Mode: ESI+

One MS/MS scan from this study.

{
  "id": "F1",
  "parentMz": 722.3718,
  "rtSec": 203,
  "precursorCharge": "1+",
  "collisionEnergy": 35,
  "peak_list": {"136.0757": [999, "C8H10NO+"],"86.0970": [285, "C5H12N+"],"334.1758": [166, "C17H24N3O4+"],"84.0450": [142, "C4H6NO+"],"70.0658": [134, "C4H8N+"],"147.0764": [134, "C5H11N2O3+"],"258.1085": [113, "C10H16N3O5+"],"130.0499": [99, "C5H8NO3+"],"241.0815": [83, "C10H13N2O5+"],"110.0717": [64, "C5H8N3+"],"120.0810": [63, "C8H10N+"],"249.1599": [63, "C14H21N2O2+"],"102.0554": [60, "C4H8NO2+"],"193.0970": [59, "C10H13N2O2+"],"243.1337": [54, "C11H19N2O4+"],"84.0813": [50, "C5H10N+"],"215.1392": [48, "C10H19N2O3+"],"171.1129": [46, "C8H15N2O2+"],"129.1023": [45, "C6H13N2O+"],"240.0979": [42, "C10H14N3O4+"],"129.0659": [40, "C5H9N2O2+"]}
}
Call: Composition C33H52N7O11+; not identified further.
